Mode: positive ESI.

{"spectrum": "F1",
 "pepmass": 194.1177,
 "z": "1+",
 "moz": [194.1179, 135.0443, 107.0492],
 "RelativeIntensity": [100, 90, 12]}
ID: Composition C11H16NO2+; not identified further. Estimated probability 0.99. RT 919 s.
Assigned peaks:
  194.1179 C11H16NO2+ precursor
  135.0443 C8H7O2+
  107.0492 C7H7O+

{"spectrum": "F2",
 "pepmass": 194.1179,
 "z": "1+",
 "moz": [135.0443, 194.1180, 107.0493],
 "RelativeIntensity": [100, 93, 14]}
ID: Composition C11H16NO2+; not identified further. Estimated probability 0.99. RT 928 s.
Assigned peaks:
  194.1180 C11H16NO2+ precursor
  135.0443 C8H7O2+
  107.0493 C7H7O+

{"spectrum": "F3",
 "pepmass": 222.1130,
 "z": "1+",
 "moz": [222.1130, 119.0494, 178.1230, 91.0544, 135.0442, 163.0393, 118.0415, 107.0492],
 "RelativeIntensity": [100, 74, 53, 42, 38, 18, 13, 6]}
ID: Composition C12H16NO3+; not identified further. Estimated probability 1.00. RT 932 s.
Assigned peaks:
  222.1130 C12H16NO3+ precursor
  178.1230 C11H16NO+
  163.0393 C9H7O3+
  135.0442 C8H7O2+
  119.0494 C8H7O+
  118.0415 C8H6O+•
  107.0492 C7H7O+
  91.0544 C7H7+

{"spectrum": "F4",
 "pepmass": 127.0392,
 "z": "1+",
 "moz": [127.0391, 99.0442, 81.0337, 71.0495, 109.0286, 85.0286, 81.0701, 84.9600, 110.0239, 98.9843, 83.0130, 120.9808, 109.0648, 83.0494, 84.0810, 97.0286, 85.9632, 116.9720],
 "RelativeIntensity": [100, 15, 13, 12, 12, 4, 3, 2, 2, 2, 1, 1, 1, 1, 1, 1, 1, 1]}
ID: Composition C6H7O3+; not identified further. Estimated probability 1.00. RT 937 s.
Assigned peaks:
  127.0391 C6H7O3+ precursor
  109.0286 C6H5O2+
  99.0442 C5H7O2+
  97.0286 C5H5O2+
  85.0286 C4H5O2+
  83.0494 C5H7O+
  83.0130 C4H3O2+
  81.0337 C5H5O+
  71.0495 C4H7O+

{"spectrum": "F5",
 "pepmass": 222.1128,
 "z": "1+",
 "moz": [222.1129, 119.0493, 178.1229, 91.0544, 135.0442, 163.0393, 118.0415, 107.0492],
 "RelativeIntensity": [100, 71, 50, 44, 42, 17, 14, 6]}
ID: Composition C12H16NO3+; not identified further. Estimated probability 1.00. RT 941 s.
Assigned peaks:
  222.1129 C12H16NO3+ precursor
  178.1229 C11H16NO+
  163.0393 C9H7O3+
  135.0442 C8H7O2+
  119.0493 C8H7O+
  118.0415 C8H6O+•
  107.0492 C7H7O+
  91.0544 C7H7+

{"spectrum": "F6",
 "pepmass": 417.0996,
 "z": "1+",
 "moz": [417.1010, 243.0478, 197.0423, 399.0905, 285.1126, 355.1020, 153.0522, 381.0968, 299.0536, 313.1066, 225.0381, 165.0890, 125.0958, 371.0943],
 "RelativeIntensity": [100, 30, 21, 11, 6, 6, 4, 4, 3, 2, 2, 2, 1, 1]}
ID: Level 4: C20H15F3N4OS | [M+H]+. RT 943 s.
Assigned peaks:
  417.1010 C20H16F3N4OS+ precursor
  399.0905 C20H14F3N4S+
  381.0968 C20H12F3N4O+
  355.1020 C18H16FN4OS+
  299.0536 C15H6F3N4+
  285.1126 C18H13N4+
  243.0478 C12H5F2N4+
  197.0423 C13H9S+
  125.0958 C8H13O+

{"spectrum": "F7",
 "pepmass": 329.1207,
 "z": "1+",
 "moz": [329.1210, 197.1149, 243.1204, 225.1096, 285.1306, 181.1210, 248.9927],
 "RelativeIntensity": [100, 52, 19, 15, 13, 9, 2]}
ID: Ion C13H22NaO8+, likely [M+Na]+ of C13H22O8; structure open. Estimated probability 0.98. RT 945 s.
Assigned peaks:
  329.1210 C13H22NaO8+ precursor
  285.1306 C12H22NaO6+
  243.1204 C10H20NaO5+
  225.1096 C10H18NaO4+
  197.1149 C9H18NaO3+
  181.1210 C9H18NaO2+

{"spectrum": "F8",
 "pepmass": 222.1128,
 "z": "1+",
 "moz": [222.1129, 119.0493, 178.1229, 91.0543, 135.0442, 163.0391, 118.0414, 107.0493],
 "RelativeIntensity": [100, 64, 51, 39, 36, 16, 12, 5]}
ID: Composition C12H16NO3+; not identified further. Estimated probability 1.00. RT 950 s.
Assigned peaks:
  222.1129 C12H16NO3+ precursor
  178.1229 C11H16NO+
  163.0391 C9H7O3+
  135.0442 C8H7O2+
  119.0493 C8H7O+
  118.0414 C8H6O+•
  107.0493 C7H7O+
  91.0543 C7H7+

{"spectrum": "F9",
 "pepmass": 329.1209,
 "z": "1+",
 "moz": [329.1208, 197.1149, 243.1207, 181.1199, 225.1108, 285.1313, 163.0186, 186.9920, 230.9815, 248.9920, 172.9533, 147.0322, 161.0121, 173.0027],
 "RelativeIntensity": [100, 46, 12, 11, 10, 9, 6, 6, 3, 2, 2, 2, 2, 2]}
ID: Ion C13H22NaO8+, likely [M+Na]+ of C13H22O8; structure open. Estimated probability 0.95. RT 954 s.
Assigned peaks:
  329.1208 C13H22NaO8+ precursor
  285.1313 C12H22NaO6+
  243.1207 C10H20NaO5+
  225.1108 C10H18NaO4+
  197.1149 C9H18NaO3+
  181.1199 C9H18NaO2+

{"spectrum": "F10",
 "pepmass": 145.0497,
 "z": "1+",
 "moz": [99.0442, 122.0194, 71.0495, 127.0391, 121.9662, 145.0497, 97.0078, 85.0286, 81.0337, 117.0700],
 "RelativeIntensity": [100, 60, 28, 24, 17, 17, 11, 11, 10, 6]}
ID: Composition C6H9O4+; not identified further. Estimated probability 1.00. RT 955 s.
Assigned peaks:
  145.0497 C6H9O4+ precursor
  127.0391 C6H7O3+
  99.0442 C5H7O2+
  85.0286 C4H5O2+
  81.0337 C5H5O+
  71.0495 C4H7O+

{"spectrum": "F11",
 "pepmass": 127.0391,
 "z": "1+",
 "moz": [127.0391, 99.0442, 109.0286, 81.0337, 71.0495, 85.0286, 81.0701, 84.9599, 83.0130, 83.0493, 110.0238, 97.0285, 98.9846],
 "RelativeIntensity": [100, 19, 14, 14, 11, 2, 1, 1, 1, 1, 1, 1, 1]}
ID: Composition C6H7O3+; not identified further. Estimated probability 1.00. RT 955 s.
Assigned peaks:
  127.0391 C6H7O3+ precursor
  109.0286 C6H5O2+
  99.0442 C5H7O2+
  97.0285 C5H5O2+
  85.0286 C4H5O2+
  83.0493 C5H7O+
  83.0130 C4H3O2+
  81.0337 C5H5O+
  71.0495 C4H7O+

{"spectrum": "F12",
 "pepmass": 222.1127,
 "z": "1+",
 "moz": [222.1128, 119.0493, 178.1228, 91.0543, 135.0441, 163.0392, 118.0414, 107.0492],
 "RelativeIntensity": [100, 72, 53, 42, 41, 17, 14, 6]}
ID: Composition C12H16NO3+; not identified further. Estimated probability 1.00. RT 959 s.
Assigned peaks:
  222.1128 C12H16NO3+ precursor
  178.1228 C11H16NO+
  163.0392 C9H7O3+
  135.0441 C8H7O2+
  119.0493 C8H7O+
  118.0414 C8H6O+•
  107.0492 C7H7O+
  91.0543 C7H7+

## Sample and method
Source given for the study: Solanum lycopersicum
Mass spectrometer: Q Exactive
Study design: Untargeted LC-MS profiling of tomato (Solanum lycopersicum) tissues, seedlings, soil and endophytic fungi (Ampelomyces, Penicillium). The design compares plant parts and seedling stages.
Extract: methanol-water (1:1)
Method: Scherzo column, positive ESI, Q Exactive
Title: Tomato Endophyte Positive Mode
